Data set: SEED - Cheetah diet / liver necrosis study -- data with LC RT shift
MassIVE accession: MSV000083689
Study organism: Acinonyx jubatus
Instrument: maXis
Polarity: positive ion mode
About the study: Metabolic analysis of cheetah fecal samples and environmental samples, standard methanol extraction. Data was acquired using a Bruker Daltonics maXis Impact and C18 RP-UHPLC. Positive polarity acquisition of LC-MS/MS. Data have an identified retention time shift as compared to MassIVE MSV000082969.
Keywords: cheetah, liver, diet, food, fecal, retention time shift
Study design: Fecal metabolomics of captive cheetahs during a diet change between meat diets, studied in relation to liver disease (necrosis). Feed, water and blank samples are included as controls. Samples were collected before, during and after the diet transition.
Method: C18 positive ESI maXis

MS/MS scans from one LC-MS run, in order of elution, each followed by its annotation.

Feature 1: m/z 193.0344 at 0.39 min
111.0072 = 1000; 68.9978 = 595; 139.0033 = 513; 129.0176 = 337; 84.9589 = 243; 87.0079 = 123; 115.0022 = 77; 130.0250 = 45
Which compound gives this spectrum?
Putatively Citric acid (C6H8O7, [M+H]+): O=C(O)CC(O)(CC(=O)O)C(=O)O Stereochemistry is not determined. Class: Organic acids and derivatives > Carboxylic acids and derivatives.
Peaks:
68.9978 C3HO2+
87.0079 C3H3O3+
111.0072 C5H3O3+ (loss of CH6O4)
115.0022 C4H3O4+ (loss of C2H6O3)
129.0176 C5H5O4+ (loss of CH2O2 + H2O)

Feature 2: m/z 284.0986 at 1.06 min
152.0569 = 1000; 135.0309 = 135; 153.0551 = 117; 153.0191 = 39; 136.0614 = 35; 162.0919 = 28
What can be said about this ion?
Likely formula C10H13N5O5 ([M+H]+, ion C10H14N5O5+). Likely class: Purine nucleosides.
Peaks:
135.0309 C5H3N4O+
152.0569 C5H6N5O+
Ranked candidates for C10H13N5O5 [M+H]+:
0.42 Guanosine, Nc1nc2c(ncn2C2OC(CO)C(O)C2O)c(=O)[nH]1
0.58 none of these

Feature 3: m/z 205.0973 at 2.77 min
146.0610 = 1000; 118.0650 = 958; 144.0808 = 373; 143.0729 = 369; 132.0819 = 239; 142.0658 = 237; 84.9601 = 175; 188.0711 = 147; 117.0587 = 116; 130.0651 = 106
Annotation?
Tryptophan, C11H12N2O2, [M+H]+, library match (level 2). SMILES C(c1c[nH]c2ccccc12)C(N)C(=O)O Isomers are not excluded. (Organoheterocyclic compounds / Indoles and derivatives).
Peaks:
118.0650 C8H8N+ (*c1c[nH]c2ccccc12)
130.0651 C9H8N+ indolylmethyl (quinolinium)
132.0819 C9H10N+ (*Cc1c[nH]c2ccccc12)
142.0658 C10H8N+ (loss of CH5NO2)
143.0729 C10H9N+•
144.0808 C10H10N+ (loss of CH3NO2)
146.0610 C9H8NO+ (loss of C2H5NO)
188.0711 C11H10NO2+ (loss of NH3)

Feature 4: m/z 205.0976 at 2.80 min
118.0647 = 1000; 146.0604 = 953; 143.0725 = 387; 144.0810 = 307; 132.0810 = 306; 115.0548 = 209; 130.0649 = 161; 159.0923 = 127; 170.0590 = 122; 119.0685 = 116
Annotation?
C11H12N2O2, seen as [M+H]+. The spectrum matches Tryptophan, NC(Cc1c[nH]c2ccccc12)C(=O)O (MSI level 2). (Organoheterocyclic compounds / Indoles and derivatives).
Peaks:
115.0548 C9H7+ (loss of C2H6N2O2)
118.0647 C8H8N+ (*c1c[nH]c2ccccc12)
130.0649 C9H8N+ indolylmethyl (quinolinium)
132.0810 C9H10N+ (*Cc1c[nH]c2ccccc12)
143.0725 C10H9N+•
144.0810 C10H10N+ (loss of CH3NO2)
146.0604 C9H8NO+ (loss of C2H5NO)
159.0923 C10H11N2+ tryptophan immonium

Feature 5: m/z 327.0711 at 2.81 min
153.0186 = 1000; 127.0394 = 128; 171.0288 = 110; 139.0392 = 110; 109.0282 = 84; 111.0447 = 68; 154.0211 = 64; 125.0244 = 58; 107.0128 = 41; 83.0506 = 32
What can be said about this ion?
Likely formula C14H14O9 ([M+H]+, ion C14H15O9+). Likely class: Benzene and substituted derivatives.
Peaks:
109.0282 C6H5O2+
111.0447 C6H7O2+
125.0244 C6H5O3+
127.0394 C6H7O3+
139.0392 C7H7O3+
153.0186 C7H5O4+
171.0288 C7H7O5+

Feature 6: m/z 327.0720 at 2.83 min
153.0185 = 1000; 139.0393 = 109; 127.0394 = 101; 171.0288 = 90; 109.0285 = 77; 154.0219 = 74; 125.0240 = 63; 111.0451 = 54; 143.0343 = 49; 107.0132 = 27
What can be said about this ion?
Likely formula C14H14O9 ([M+H]+, ion C14H15O9+). Likely class: Benzene and substituted derivatives.
Peaks:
109.0285 C6H5O2+
111.0451 C6H7O2+
125.0240 C6H5O3+
127.0394 C6H7O3+
139.0393 C7H7O3+
143.0343 C6H7O4+
153.0185 C7H5O4+
171.0288 C7H7O5+

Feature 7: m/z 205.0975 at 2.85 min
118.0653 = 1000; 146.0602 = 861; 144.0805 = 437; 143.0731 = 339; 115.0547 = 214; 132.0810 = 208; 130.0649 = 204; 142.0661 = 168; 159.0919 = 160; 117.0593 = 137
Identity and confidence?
Neutral formula C11H12N2O2 ([M+H]+); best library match Tryptophan, SMILES NC(Cc1c[nH]c2ccccc12)C(=O)O. Stereochemistry is not determined. (Organoheterocyclic compounds > Indoles and derivatives).
Peaks:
115.0547 C9H7+ (loss of C2H6N2O2)
118.0653 C8H8N+ (*c1c[nH]c2ccccc12)
130.0649 C9H8N+ indolylmethyl (quinolinium)
132.0810 C9H10N+ (*Cc1c[nH]c2ccccc12)
142.0661 C10H8N+ (loss of CH5NO2)
143.0731 C10H9N+•
144.0805 C10H10N+ (loss of CH3NO2)
146.0602 C9H8NO+ (loss of C2H5NO)
159.0919 C10H11N2+ tryptophan immonium

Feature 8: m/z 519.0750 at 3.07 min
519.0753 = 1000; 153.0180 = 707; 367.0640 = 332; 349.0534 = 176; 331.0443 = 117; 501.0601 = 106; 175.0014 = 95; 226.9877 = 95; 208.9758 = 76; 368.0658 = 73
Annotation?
No annotation.

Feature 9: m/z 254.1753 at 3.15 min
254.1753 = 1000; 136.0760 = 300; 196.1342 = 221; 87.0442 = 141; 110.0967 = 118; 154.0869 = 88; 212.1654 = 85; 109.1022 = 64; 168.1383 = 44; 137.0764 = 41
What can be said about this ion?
Composition C14H24NO3+; not identified further.
Peaks:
87.0442 C4H7O2+
109.1022 C8H13+
110.0967 C7H12N+
136.0760 C8H10NO+
154.0869 C8H12NO2+
168.1383 C10H18NO+ (loss of C4H6O2)
196.1342 C11H18NO2+ (loss of C3H6O)
212.1654 C12H22NO2+ (loss of C2H2O)
254.1753 C14H24NO3+ (precursor)

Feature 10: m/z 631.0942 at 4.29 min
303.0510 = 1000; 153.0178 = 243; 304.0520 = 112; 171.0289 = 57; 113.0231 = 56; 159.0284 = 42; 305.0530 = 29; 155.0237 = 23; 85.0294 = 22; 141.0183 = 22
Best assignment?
Composition C28H23O17+; not identified further. Likely class: Flavonoids.
Peaks:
113.0231 C5H5O3+
153.0178 C7H5O4+
159.0284 C6H7O5+
171.0289 C7H7O5+
303.0510 C15H11O7+

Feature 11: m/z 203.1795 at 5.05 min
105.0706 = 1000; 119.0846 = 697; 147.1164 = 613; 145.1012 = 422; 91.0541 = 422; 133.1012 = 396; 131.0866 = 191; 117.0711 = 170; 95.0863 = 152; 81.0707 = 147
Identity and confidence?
Composition C15H23+; not identified further.
Peaks:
81.0707 C6H9+
91.0541 C7H7+
95.0863 C7H11+
105.0706 C8H9+ (loss of C7H14)
131.0866 C10H11+ (loss of C5H12)
133.1012 C10H13+ (loss of C5H10)
145.1012 C11H13+ (loss of C4H10)
147.1164 C11H15+ (loss of C4H8)

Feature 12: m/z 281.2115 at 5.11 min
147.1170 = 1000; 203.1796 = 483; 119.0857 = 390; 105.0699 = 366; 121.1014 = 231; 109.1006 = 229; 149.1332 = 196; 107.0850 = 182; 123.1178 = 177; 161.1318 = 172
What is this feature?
Composition C17H29O3+; not identified further.
Peaks:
105.0699 C8H9+
107.0850 C8H11+
109.1006 C8H13+
119.0857 C9H11+
121.1014 C9H13+
123.1178 C9H15+
147.1170 C11H15+
149.1332 C11H17+
161.1318 C12H17+
203.1796 C15H23+ (loss of C2H6O3)

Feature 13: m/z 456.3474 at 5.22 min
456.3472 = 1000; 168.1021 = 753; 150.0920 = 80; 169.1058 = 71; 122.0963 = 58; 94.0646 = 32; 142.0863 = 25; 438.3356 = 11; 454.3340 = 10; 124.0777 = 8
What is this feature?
Best ion formula, uncertain: C29H46NO3+.
Peaks:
94.0646 C6H8N+
122.0963 C8H12N+
150.0920 C9H12NO+
168.1021 C9H14NO2+
456.3472 C29H46NO3+ (precursor)

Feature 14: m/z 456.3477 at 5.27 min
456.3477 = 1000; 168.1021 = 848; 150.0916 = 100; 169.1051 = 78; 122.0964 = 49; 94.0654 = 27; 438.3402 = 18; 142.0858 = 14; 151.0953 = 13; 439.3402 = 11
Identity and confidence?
Best ion formula, uncertain: C29H46NO3+.
Peaks:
122.0964 C8H12N+
150.0916 C9H12NO+
168.1021 C9H14NO2+
456.3477 C29H46NO3+ (precursor)

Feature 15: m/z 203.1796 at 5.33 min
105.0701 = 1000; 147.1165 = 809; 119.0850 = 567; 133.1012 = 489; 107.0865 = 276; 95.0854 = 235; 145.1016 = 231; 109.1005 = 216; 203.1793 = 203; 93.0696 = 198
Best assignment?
Composition C15H23+; not identified further.
Peaks:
93.0696 C7H9+
95.0854 C7H11+
105.0701 C8H9+ (loss of C7H14)
107.0865 C8H11+ (loss of C7H12)
109.1005 C8H13+ (loss of C7H10)
119.0850 C9H11+ (loss of C6H12)
133.1012 C10H13+ (loss of C5H10)
145.1016 C11H13+ (loss of C4H10)
147.1165 C11H15+ (loss of C4H8)
203.1793 C15H23+ (precursor)

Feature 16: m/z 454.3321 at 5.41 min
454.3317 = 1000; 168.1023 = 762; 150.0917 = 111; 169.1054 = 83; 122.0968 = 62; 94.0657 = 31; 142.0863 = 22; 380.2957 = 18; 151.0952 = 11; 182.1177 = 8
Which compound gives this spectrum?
Best ion formula, uncertain: C29H44NO3+.
Peaks:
94.0657 C6H8N+
122.0968 C8H12N+
150.0917 C9H12NO+
168.1023 C9H14NO2+
454.3317 C29H44NO3+ (precursor)

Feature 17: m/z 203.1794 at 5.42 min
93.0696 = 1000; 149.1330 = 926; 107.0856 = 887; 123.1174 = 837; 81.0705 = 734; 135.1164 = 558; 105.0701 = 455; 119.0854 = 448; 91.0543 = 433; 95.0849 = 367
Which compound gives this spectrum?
Composition C15H23+; not identified further.
Peaks:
81.0705 C6H9+
91.0543 C7H7+
93.0696 C7H9+
95.0849 C7H11+
105.0701 C8H9+ (loss of C7H14)
107.0856 C8H11+ (loss of C7H12)
119.0854 C9H11+ (loss of C6H12)
123.1174 C9H15+ (loss of C6H8)
135.1164 C10H15+ (loss of C5H8)
149.1330 C11H17+ (loss of C4H6)

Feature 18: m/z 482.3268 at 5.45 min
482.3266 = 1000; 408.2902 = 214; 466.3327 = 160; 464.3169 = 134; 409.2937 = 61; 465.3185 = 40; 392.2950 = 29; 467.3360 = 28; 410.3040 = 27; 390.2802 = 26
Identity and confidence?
Best ion formula, uncertain: C30H44NO4+.
Peaks:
390.2802 C27H36NO+ (loss of C3H8O3)
392.2950 C27H38NO+ (loss of C3H6O3)
408.2902 C27H38NO2+ (loss of C3H6O2)
410.3040 C27H40NO2+ (loss of C3H4O2)
464.3169 C30H42NO3+ (loss of H2O)
482.3266 C30H44NO4+ (precursor)

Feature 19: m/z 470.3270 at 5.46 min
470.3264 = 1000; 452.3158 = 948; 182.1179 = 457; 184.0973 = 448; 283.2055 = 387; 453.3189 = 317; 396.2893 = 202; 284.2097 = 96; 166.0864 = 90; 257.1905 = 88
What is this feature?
Composition C29H44NO4+; not identified further.
Peaks:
166.0864 C9H12NO2+
182.1179 C10H16NO2+
184.0973 C9H14NO3+
257.1905 C18H25O+
283.2055 C20H27O+
396.2893 C26H38NO2+ (loss of C3H6O2)
452.3158 C29H42NO3+ (loss of H2O)
470.3264 C29H44NO4+ (precursor)

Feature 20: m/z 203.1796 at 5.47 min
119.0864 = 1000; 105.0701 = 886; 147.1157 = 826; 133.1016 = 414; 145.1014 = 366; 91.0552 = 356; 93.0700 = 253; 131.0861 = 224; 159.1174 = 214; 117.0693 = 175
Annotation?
Composition C15H23+; not identified further.
Peaks:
91.0552 C7H7+
93.0700 C7H9+
105.0701 C8H9+ (loss of C7H14)
117.0693 C9H9+ (loss of C6H14)
119.0864 C9H11+ (loss of C6H12)
131.0861 C10H11+ (loss of C5H12)
133.1016 C10H13+ (loss of C5H10)
145.1014 C11H13+ (loss of C4H10)
159.1174 C12H15+ (loss of C3H8)

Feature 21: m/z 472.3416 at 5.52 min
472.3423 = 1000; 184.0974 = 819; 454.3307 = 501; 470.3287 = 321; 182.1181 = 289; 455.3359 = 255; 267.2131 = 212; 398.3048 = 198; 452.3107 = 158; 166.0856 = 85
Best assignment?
Composition C29H46NO4+; not identified further. Likely class: Steroids and steroid derivatives.
Peaks:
166.0856 C9H12NO2+
182.1181 C10H16NO2+
184.0974 C9H14NO3+
398.3048 C26H40NO2+ (loss of C3H6O2)
454.3307 C29H44NO3+ (loss of H2O)
472.3423 C29H46NO4+ (precursor)

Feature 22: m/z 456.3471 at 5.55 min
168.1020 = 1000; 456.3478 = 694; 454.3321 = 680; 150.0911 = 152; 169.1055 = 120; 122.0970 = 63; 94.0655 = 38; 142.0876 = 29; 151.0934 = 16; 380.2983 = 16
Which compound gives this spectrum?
Best ion formula, uncertain: C29H46NO3+.
Peaks:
122.0970 C8H12N+
150.0911 C9H12NO+
168.1020 C9H14NO2+
456.3478 C29H46NO3+ (precursor)

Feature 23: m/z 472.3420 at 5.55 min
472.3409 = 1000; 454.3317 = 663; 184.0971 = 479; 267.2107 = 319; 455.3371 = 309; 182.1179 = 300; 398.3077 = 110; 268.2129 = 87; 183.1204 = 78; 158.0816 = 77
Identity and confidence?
Composition C29H46NO4+; not identified further. Likely class: Steroids and steroid derivatives.
Peaks:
158.0816 C7H12NO3+
182.1179 C10H16NO2+
184.0971 C9H14NO3+
267.2107 C20H27+
398.3077 C26H40NO2+ (loss of C3H6O2)
454.3317 C29H44NO3+ (loss of H2O)
472.3409 C29H46NO4+ (precursor)

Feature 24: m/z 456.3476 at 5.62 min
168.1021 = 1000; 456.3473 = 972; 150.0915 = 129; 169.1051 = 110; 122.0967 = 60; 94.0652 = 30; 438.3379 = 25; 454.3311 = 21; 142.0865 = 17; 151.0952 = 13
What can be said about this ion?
Best ion formula, uncertain: C29H46NO3+.
Peaks:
122.0967 C8H12N+
150.0915 C9H12NO+
168.1021 C9H14NO2+
456.3473 C29H46NO3+ (precursor)

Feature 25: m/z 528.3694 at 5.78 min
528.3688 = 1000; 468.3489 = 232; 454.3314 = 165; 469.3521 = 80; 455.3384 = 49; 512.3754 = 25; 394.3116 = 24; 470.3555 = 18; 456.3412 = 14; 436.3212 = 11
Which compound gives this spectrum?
Likely formula C32H49NO5 ([M+H]+, ion C32H50NO5+). Likely class: Steroids and steroid derivatives.
Peaks:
394.3116 C27H40NO+
436.3212 C29H42NO2+ (loss of C3H8O3)
454.3314 C29H44NO3+ (loss of C3H6O2)
455.3384 C29H45NO3+•
468.3489 C30H46NO3+ (loss of C2H4O2)
528.3688 C32H50NO5+ (precursor)

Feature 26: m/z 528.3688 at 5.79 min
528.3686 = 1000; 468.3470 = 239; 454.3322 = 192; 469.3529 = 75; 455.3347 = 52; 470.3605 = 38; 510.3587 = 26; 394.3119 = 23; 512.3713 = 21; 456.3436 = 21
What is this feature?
Likely formula C32H49NO5 ([M+H]+, ion C32H50NO5+). Likely class: Steroids and steroid derivatives.
Peaks:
394.3119 C27H40NO+
454.3322 C29H44NO3+ (loss of C3H6O2)
468.3470 C30H46NO3+ (loss of C2H4O2)
510.3587 C32H48NO4+ (loss of H2O)
528.3686 C32H50NO5+ (precursor)

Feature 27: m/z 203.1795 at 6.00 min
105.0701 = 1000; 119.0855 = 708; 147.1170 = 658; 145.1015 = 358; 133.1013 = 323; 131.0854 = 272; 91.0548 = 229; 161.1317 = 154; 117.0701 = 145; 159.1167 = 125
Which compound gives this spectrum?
Composition C15H23+; not identified further.
Peaks:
91.0548 C7H7+
105.0701 C8H9+ (loss of C7H14)
117.0701 C9H9+ (loss of C6H14)
119.0855 C9H11+ (loss of C6H12)
131.0854 C10H11+ (loss of C5H12)
133.1013 C10H13+ (loss of C5H10)
145.1015 C11H13+ (loss of C4H10)
147.1170 C11H15+ (loss of C4H8)
159.1167 C12H15+ (loss of C3H8)
161.1317 C12H17+ (loss of C3H6)

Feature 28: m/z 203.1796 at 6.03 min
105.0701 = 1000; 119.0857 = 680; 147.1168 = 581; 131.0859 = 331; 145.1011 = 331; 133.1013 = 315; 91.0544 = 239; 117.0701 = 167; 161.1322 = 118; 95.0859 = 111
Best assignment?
Composition C15H23+; not identified further.
Peaks:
91.0544 C7H7+
95.0859 C7H11+
105.0701 C8H9+ (loss of C7H14)
117.0701 C9H9+ (loss of C6H14)
119.0857 C9H11+ (loss of C6H12)
131.0859 C10H11+ (loss of C5H12)
133.1013 C10H13+ (loss of C5H10)
145.1011 C11H13+ (loss of C4H10)
147.1168 C11H15+ (loss of C4H8)
161.1322 C12H17+ (loss of C3H6)

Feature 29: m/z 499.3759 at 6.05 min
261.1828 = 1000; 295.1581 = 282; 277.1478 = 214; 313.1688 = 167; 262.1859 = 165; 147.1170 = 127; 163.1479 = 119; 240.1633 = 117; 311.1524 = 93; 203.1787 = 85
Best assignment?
Composition C30H52NaO4+; not identified further.
Peaks:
147.1170 C11H15+
163.1479 C12H19+
203.1787 C15H23+
261.1828 C15H26NaO2+

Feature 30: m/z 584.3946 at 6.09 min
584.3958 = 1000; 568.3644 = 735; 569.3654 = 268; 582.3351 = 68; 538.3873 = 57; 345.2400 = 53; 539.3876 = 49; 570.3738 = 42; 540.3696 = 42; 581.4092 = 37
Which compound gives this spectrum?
No annotation.

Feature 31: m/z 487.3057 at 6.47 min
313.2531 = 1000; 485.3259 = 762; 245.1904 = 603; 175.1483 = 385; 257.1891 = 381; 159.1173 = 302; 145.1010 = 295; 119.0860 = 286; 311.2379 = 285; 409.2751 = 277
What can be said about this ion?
Composition C29H43O6+; not identified further.
Peaks:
119.0860 C9H11+
145.1010 C11H13+
159.1173 C12H15+
175.1483 C13H19+
245.1904 C17H25O+
257.1891 C18H25O+
311.2379 C22H31O+
313.2531 C22H33O+
409.2751 C27H37O3+ (loss of C2H6O3)

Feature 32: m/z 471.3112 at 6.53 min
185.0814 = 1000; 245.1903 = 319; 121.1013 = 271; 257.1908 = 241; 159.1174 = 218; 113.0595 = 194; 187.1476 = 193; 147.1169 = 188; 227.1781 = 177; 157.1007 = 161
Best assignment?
Composition C29H43O5+; not identified further.
Peaks:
113.0595 C6H9O2+
121.1013 C9H13+
147.1169 C11H15+
157.1007 C12H13+
159.1174 C12H15+
185.0814 C9H13O4+
187.1476 C14H19+
245.1903 C17H25O+
257.1908 C18H25O+

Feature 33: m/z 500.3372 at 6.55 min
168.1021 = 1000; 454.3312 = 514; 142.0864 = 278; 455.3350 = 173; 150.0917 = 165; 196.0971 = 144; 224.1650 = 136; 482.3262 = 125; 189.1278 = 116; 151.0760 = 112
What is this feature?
Composition C30H46NO5+; not identified further.
Peaks:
142.0864 C7H12NO2+
150.0917 C9H12NO+
151.0760 C9H11O2+
168.1021 C9H14NO2+
189.1278 C13H17O+
196.0971 C10H14NO3+
224.1650 C13H22NO2+
454.3312 C29H44NO3+ (loss of CH2O2)
482.3262 C30H44NO4+ (loss of H2O)

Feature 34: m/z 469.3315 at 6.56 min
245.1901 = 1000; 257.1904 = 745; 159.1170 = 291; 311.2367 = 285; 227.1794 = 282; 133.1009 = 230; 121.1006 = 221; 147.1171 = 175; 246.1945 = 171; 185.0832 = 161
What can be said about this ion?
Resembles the [M+H-H2O]+ spectrum of 3-Oxolanosta-8,24-diene-21,26-dioic acid (CC(=CCCC(C(=O)O)C1CCC2(C)C3=C(CCC12C)C1(C)CCC(=O)C(C)(C)C1CC3)C(=O)O, m/z 467.3156); the precursor differs by +H2. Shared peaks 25, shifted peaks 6. Ion formula C30H45O4+. The scaffold is a hypothesis.
Peaks:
121.1006 C9H13+
133.1009 C10H13+
147.1171 C11H15+
159.1170 C12H15+
227.1794 C17H23+
245.1901 C17H25O+
257.1904 C18H25O+

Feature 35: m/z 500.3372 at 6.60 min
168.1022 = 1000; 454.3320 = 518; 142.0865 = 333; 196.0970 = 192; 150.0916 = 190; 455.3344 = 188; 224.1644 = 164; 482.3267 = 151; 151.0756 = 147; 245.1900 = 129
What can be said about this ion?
Composition C30H46NO5+; not identified further.
Peaks:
142.0865 C7H12NO2+
150.0916 C9H12NO+
151.0756 C9H11O2+
168.1022 C9H14NO2+
196.0970 C10H14NO3+
224.1644 C13H22NO2+
245.1900 C17H25O+
454.3320 C29H44NO3+ (loss of CH2O2)
482.3267 C30H44NO4+ (loss of H2O)

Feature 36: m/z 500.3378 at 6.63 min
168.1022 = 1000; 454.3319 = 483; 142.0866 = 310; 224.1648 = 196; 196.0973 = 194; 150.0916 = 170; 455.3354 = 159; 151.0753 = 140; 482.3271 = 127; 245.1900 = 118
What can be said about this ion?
Composition C30H46NO5+; not identified further.
Peaks:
142.0866 C7H12NO2+
150.0916 C9H12NO+
151.0753 C9H11O2+
168.1022 C9H14NO2+
196.0973 C10H14NO3+
224.1648 C13H22NO2+
245.1900 C17H25O+
454.3319 C29H44NO3+ (loss of CH2O2)
482.3271 C30H44NO4+ (loss of H2O)

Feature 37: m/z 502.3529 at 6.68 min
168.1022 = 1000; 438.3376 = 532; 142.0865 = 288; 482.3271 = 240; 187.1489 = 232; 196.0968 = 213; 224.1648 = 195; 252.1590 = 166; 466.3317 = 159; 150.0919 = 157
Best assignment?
Composition C30H48NO5+; not identified further.
Peaks:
142.0865 C7H12NO2+
150.0919 C9H12NO+
168.1022 C9H14NO2+
187.1489 C14H19+
196.0968 C10H14NO3+
224.1648 C13H22NO2+
252.1590 C14H22NO3+
438.3376 C29H44NO2+ (loss of CH2O2 + H2O)
466.3317 C30H44NO3+ (loss of 2 H2O)

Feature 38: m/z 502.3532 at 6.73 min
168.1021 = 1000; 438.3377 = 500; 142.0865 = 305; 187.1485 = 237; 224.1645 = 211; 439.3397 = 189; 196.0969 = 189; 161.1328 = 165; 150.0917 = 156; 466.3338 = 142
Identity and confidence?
Composition C30H48NO5+; not identified further.
Peaks:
142.0865 C7H12NO2+
150.0917 C9H12NO+
161.1328 C12H17+
168.1021 C9H14NO2+
187.1485 C14H19+
196.0969 C10H14NO3+
224.1645 C13H22NO2+
438.3377 C29H44NO2+ (loss of CH2O2 + H2O)
466.3338 C30H44NO3+ (loss of 2 H2O)
